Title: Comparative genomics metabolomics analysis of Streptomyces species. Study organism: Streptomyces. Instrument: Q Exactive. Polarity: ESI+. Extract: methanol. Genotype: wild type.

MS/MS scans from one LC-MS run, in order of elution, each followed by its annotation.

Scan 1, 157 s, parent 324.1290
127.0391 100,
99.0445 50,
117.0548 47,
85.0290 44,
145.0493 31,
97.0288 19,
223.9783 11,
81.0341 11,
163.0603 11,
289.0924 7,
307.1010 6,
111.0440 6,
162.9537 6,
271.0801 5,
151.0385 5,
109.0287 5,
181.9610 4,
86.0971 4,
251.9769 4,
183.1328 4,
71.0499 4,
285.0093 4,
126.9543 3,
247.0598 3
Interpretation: C12H22NO9+; most likely C12H18O9 as [M+NH4]+. No structure assigned.
Fragment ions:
289.0924 C12H17O8+
163.0603 C6H11O5+
151.0385 C8H7O3+
145.0493 C6H9O4+
127.0391 C6H7O3+
117.0548 C5H9O3+
111.0440 C6H7O2+
109.0287 C6H5O2+
99.0445 C5H7O2+
97.0288 C5H5O2+
85.0290 C4H5O2+
81.0341 C5H5O+

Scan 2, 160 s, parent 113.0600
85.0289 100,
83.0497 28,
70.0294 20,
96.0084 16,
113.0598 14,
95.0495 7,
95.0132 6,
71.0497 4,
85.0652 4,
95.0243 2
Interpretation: Composition C6H9O2+; not identified further.
Fragment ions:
113.0598 C6H9O2+ precursor
95.0495 C6H7O+
85.0652 C5H9O+
85.0289 C4H5O2+
83.0497 C5H7O+
71.0497 C4H7O+

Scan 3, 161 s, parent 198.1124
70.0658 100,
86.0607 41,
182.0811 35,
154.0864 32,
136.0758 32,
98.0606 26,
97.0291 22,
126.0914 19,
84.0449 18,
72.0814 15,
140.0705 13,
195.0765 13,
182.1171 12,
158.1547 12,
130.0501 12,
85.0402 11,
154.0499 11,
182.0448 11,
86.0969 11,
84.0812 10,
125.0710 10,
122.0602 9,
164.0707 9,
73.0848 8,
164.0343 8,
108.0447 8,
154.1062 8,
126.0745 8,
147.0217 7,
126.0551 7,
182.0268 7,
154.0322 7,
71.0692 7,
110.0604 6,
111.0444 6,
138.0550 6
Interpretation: Composition C10H16NO3+; not identified further.
Fragment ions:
182.0811 C9H12NO3+
164.0707 C9H10NO2+
154.0864 C8H12NO2+
154.0499 C7H8NO3+
140.0705 C7H10NO2+
138.0550 C7H8NO2+
136.0758 C8H10NO+
130.0501 C5H8NO3+
126.0914 C7H12NO+
126.0551 C6H8NO2+
122.0602 C7H8NO+
111.0444 C6H7O2+
110.0604 C6H8NO+
108.0447 C6H6NO+
98.0606 C5H8NO+
97.0291 C5H5O2+
86.0969 C5H12N+
86.0607 C4H8NO+
84.0812 C5H10N+
84.0449 C4H6NO+
72.0814 C4H10N+
70.0658 C4H8N+

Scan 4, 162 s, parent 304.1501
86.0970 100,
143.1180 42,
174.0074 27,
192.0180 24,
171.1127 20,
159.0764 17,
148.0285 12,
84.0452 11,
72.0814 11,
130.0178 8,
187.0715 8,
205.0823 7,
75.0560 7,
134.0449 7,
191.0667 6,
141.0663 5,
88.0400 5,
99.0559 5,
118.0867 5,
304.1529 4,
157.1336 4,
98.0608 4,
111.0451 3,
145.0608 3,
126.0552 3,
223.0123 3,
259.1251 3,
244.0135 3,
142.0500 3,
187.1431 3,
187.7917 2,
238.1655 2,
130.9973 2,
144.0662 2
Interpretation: C12H22N3O6+; most likely C12H21N3O6 as [M+H]+. No structure assigned.
Possible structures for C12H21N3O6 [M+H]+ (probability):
Gly-Ile-Asp, CCC(C)C(NC(=O)CN)C(=O)NC(CC(=O)O)C(=O)O (0.25)
Gly-Leu-Asp, CC(C)CC(NC(=O)CN)C(=O)NC(CC(=O)O)C(=O)O (0.08)
not listed (0.67)
Fragment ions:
304.1529 C12H22N3O6+ precursor
205.0823 C7H13N2O5+
191.0667 C6H11N2O5+
187.0715 C7H11N2O4+
171.1127 C8H15N2O2+
159.0764 C6H11N2O3+
157.1336 C8H17N2O+
143.1180 C7H15N2O+
141.0663 C6H9N2O2+
134.0449 C4H8NO4+
118.0867 C5H12NO2+
99.0559 C4H7N2O+
88.0400 C3H6NO2+
86.0970 C5H12N+
84.0452 C4H6NO+
75.0560 C2H7N2O+
72.0814 C4H10N+

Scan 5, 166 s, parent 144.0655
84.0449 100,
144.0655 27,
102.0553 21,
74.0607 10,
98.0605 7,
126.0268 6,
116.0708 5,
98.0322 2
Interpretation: Composition C6H10NO3+; not identified further.
Fragment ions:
144.0655 C6H10NO3+ precursor
116.0708 C5H10NO2+
102.0553 C4H8NO2+
98.0605 C5H8NO+
84.0449 C4H6NO+
74.0607 C3H8NO+

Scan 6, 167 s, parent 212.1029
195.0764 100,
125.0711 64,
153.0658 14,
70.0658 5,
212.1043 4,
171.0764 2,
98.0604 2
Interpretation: C9H14N3O3+; most likely C9H13N3O3 as [M+H]+. No structure assigned. Class: Carboxylic acids and derivatives.
Possible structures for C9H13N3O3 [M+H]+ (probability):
NC(=O)CC1NC(=O)C2CCCN2C1=O (in silico) (0.12)
not listed (0.88)
Fragment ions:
212.1043 C9H14N3O3+ precursor
195.0764 C9H11N2O3+
153.0658 C7H9N2O2+
125.0711 C6H9N2O+
70.0658 C4H8N+

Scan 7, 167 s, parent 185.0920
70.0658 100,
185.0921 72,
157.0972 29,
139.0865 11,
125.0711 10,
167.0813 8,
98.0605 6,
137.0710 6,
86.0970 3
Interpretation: C8H13N2O3+; most likely C8H12N2O3 as [M+H]+. No structure assigned.
Possible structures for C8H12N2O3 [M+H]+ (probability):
O=C1NC(CO)C(=O)N2CCCC12 (0.17)
not listed (0.83)
Fragment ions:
185.0921 C8H13N2O3+ precursor
167.0813 C8H11N2O2+
157.0972 C7H13N2O2+
139.0865 C7H11N2O+
137.0710 C7H9N2O+
125.0711 C6H9N2O+
98.0605 C5H8NO+
70.0658 C4H8N+

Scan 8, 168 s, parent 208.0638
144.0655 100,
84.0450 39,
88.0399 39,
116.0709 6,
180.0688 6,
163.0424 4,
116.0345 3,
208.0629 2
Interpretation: C7H14NO4S+; most likely C7H13NO4S as [M+H]+. No structure assigned. Class: Carboxylic acids and derivatives.
Fragment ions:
208.0629 C7H14NO4S+ precursor
180.0688 C6H14NO3S+
163.0424 C6H11O3S+
144.0655 C6H10NO3+
116.0709 C5H10NO2+
88.0399 C3H6NO2+
84.0450 C4H6NO+

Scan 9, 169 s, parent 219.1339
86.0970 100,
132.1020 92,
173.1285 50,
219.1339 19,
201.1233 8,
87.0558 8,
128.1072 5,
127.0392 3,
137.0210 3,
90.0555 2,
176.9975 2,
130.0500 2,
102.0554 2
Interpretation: C9H19N2O4+; most likely C9H18N2O4 as [M+H]+. No structure assigned. Class: Carboxylic acids and derivatives.
Possible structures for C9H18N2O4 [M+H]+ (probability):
Serylleucine, CC(C)CC(NC(=O)C(N)CO)C(=O)O (0.30)
Ser-Ile, CCC(C)C(NC(=O)C(N)CO)C(=O)O (0.06)
not listed (0.64)
Fragment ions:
219.1339 C9H19N2O4+ precursor
201.1233 C9H17N2O3+
173.1285 C8H17N2O2+
132.1020 C6H14NO2+
128.1072 C7H14NO+
87.0558 C3H7N2O+
86.0970 C5H12N+

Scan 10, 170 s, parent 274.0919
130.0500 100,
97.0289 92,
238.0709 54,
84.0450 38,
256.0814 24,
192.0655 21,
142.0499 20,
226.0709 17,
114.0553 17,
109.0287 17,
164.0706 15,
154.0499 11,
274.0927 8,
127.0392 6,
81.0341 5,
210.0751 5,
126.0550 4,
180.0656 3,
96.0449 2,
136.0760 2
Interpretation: Composition C11H16NO7+; not identified further. Class: Carboxylic acids and derivatives.
Possible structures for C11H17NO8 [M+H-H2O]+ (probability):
N-Fructosyl pyroglutamate, O=C(O)C1CCC(=O)N1CC1(O)OC(CO)C(O)C1O (0.12)
O=C(O)C1CCC(=O)N1CC1(O)OCC(O)C(O)C1O (0.07)
O=C(CN1C(=O)CCC1C(=O)O)C(O)C(O)C(O)CO (0.04)
not listed (0.77)
Fragment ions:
274.0927 C11H16NO7+ precursor
256.0814 C11H14NO6+
238.0709 C11H12NO5+
226.0709 C10H12NO5+
192.0655 C10H10NO3+
164.0706 C9H10NO2+
154.0499 C7H8NO3+
142.0499 C6H8NO3+
130.0500 C5H8NO3+
127.0392 C6H7O3+
114.0553 C5H8NO2+
109.0287 C6H5O2+
97.0289 C5H5O2+
84.0450 C4H6NO+
81.0341 C5H5O+

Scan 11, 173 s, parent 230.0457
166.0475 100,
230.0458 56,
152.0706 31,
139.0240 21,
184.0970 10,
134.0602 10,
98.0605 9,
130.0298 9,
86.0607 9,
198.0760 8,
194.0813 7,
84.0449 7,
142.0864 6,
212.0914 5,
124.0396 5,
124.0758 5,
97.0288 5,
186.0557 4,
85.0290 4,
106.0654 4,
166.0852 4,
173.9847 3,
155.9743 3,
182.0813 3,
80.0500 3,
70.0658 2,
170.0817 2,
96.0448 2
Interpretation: C7H13NNaO4S+; most likely C7H13NO4S as [M+Na]+. No structure assigned. Class: Carboxylic acids and derivatives.
Possible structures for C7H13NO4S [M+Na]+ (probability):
N-Acetylmethionine sulfoxide, CC(=O)NC(CCS(C)=O)C(=O)O (0.44)
not listed (0.56)
Fragment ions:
230.0458 C7H13NNaO4S+ precursor
186.0557 C6H13NNaO2S+
166.0475 C6H9NNaO3+
142.0864 C7H12NO2+
130.0298 C3H9NNaOS+
124.0758 C7H10NO+
124.0396 C6H6NO2+
98.0605 C5H8NO+
97.0288 C5H5O2+
86.0607 C4H8NO+
85.0290 C4H5O2+
84.0449 C4H6NO+

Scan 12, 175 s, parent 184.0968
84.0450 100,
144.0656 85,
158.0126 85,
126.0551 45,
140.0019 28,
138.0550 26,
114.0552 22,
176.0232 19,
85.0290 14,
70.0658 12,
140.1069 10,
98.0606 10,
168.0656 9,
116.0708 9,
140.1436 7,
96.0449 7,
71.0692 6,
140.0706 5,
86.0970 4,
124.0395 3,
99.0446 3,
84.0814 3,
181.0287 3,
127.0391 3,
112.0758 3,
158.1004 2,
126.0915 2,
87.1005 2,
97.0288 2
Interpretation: Composition C9H14NO3+; not identified further.
Fragment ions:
168.0656 C8H10NO3+
144.0656 C6H10NO3+
140.1069 C8H14NO+
140.0706 C7H10NO2+
138.0550 C7H8NO2+
126.0551 C6H8NO2+
116.0708 C5H10NO2+
114.0552 C5H8NO2+
98.0606 C5H8NO+
96.0449 C5H6NO+
85.0290 C4H5O2+
84.0450 C4H6NO+
70.0658 C4H8N+

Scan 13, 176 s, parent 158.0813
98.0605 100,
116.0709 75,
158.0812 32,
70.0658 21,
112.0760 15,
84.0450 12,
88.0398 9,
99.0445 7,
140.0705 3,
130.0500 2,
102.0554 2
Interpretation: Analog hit: N-acetyl-dl-glutamic acid | CC(=O)NC(CCC(=O)O)C(=O)O | [M+H]+ | delta -31.9898 | -O2. 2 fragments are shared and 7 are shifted. Formula C7H11NO3, [M+H]+. Reads as two oxygens fewer. The link is tentative.
Fragment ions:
158.0812 C7H12NO3+ precursor
140.0705 C7H10NO2+
130.0500 C5H8NO3+
116.0709 C5H10NO2+
112.0760 C6H10NO+
102.0554 C4H8NO2+
98.0605 C5H8NO+
88.0398 C3H6NO2+
84.0450 C4H6NO+
70.0658 C4H8N+

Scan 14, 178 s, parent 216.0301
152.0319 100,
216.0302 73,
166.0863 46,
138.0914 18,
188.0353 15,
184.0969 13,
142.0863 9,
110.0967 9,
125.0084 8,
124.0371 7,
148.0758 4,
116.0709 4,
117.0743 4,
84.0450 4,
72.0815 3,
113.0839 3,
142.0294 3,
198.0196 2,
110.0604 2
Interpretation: C6H11NNaO4S+; most likely C6H11NO4S as [M+Na]+. No structure assigned. Class: Carboxylic acids and derivatives.
Fragment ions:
216.0302 C6H11NNaO4S+ precursor
188.0353 C5H11NNaO3S+
152.0319 C5H7NNaO3+
124.0371 C4H7NNaO2+
116.0709 C5H10NO2+

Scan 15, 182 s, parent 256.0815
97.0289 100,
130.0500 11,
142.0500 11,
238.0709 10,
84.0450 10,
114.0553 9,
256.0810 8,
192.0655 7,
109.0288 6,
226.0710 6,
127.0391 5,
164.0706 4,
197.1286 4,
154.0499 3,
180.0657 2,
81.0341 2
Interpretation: Composition C11H14NO6+; not identified further. Class: Carboxylic acids and derivatives.
Fragment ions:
256.0810 C11H14NO6+ precursor
238.0709 C11H12NO5+
226.0710 C10H12NO5+
192.0655 C10H10NO3+
164.0706 C9H10NO2+
142.0500 C6H8NO3+
130.0500 C5H8NO3+
127.0391 C6H7O3+
114.0553 C5H8NO2+
109.0288 C6H5O2+
97.0289 C5H5O2+
84.0450 C4H6NO+

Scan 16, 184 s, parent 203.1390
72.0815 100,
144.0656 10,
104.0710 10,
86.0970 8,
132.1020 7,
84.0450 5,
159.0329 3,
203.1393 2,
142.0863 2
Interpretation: Composition C9H19N2O3+; not identified further. Class: Carboxylic acids and derivatives.
Fragment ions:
203.1393 C9H19N2O3+ precursor
144.0656 C6H10NO3+
132.1020 C6H14NO2+
104.0710 C4H10NO2+
86.0970 C5H12N+
84.0450 C4H6NO+
72.0815 C4H10N+

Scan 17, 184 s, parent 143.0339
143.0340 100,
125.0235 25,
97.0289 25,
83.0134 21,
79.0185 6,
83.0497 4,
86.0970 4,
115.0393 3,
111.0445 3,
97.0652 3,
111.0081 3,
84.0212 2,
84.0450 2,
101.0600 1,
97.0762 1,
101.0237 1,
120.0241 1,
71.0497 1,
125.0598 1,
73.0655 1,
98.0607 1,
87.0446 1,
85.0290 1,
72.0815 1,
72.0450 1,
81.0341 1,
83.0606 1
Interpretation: Formula C6H6O4 ([M+H]+), rings plus double bonds: 4. No structure assigned.
Fragment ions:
143.0340 C6H7O4+ precursor
125.0235 C6H5O3+
115.0393 C5H7O3+
111.0081 C5H3O3+
101.0237 C4H5O3+
97.0289 C5H5O2+
83.0134 C4H3O2+
79.0185 C5H3O+
71.0497 C4H7O+

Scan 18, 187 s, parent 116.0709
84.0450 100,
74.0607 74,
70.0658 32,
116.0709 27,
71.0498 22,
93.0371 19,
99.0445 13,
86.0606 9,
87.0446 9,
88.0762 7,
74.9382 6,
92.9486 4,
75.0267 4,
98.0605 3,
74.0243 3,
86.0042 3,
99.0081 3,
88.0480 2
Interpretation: Composition C5H10NO2+; not identified further.
Fragment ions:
116.0709 C5H10NO2+ precursor
99.0445 C5H7O2+
88.0762 C4H10NO+
87.0446 C4H7O2+
86.0606 C4H8NO+
84.0450 C4H6NO+
74.0607 C3H8NO+
71.0498 C4H7O+
70.0658 C4H8N+
